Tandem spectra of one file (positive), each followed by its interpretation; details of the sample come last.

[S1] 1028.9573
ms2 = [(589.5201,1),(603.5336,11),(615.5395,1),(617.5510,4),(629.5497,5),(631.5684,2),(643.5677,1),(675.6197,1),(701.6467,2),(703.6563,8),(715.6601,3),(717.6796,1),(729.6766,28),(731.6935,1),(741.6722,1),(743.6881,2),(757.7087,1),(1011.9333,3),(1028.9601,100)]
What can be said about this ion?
Peaks explained: 729.6766 C48H89O4+, 703.6563 C46H87O4+, 629.5497 C41H73O4+, 603.5336 C39H71O4+. C66H126NO6+; most likely C66H122O6 as [M+NH4]+. No structure assigned. RT 11.7 min.

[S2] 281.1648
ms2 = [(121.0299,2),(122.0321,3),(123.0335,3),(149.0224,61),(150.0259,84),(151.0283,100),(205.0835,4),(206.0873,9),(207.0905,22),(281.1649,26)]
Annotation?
Not annotated. RT 11.6 min.

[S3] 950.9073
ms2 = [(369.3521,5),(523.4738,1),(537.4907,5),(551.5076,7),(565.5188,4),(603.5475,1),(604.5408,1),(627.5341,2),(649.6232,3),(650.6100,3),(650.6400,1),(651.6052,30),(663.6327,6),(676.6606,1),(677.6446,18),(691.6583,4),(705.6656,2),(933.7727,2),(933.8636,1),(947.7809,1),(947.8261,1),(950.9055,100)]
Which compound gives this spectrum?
Level 3: TG 57:0 | C60H116O6 | [M+NH4]+. RT 11.7 min.

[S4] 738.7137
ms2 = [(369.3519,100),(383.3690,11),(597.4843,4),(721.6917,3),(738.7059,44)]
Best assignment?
Fragment formulas: 383.3690 C28H47+, 369.3519 C27H45+. Lipid: CE 23:1 (C50H88O2, [M+NH4]+). RT 11.8 min.

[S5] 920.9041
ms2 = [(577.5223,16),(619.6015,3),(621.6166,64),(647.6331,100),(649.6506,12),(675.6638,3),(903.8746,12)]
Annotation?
Fragments: 903.8746 C59H115O5+, 649.6506 C43H85O3+, 647.6331 C43H83O3+, 621.6166 C41H81O3+. Best ion formula, uncertain: C59H118NO5+. RT 11.8 min.

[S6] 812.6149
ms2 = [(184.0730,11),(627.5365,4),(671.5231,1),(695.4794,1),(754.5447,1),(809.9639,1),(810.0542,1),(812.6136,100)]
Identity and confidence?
[M+H]+ of PC 38:3, C46H86NO8P (rule-based lipid annotation). Sum composition; the individual chains are not resolved. RT 11.6 min.

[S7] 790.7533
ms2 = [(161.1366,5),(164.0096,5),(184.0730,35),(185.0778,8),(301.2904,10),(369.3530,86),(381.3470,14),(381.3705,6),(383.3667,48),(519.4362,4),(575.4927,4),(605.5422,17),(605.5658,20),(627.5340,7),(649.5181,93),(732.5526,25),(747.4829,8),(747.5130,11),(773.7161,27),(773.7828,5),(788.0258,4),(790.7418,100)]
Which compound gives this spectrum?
No annotation. RT 11.9 min.

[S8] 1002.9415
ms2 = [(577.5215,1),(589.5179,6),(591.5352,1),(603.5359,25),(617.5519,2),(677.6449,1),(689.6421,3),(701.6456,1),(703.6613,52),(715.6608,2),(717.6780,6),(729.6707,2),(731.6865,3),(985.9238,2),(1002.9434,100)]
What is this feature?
Lipid: TG 61:2 (C64H120O6, [M+NH4]+). RT 11.7 min.

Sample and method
Species: Homo sapiens
Method: positive mode QTOF
Material: cells
Medium: delipidated serum DMEM
Strain: HuH-7_Lok
Genotype: empty vector
Dose: 200 uM
Time: 24 hours
Treatment: BSA-oleic acid
Title: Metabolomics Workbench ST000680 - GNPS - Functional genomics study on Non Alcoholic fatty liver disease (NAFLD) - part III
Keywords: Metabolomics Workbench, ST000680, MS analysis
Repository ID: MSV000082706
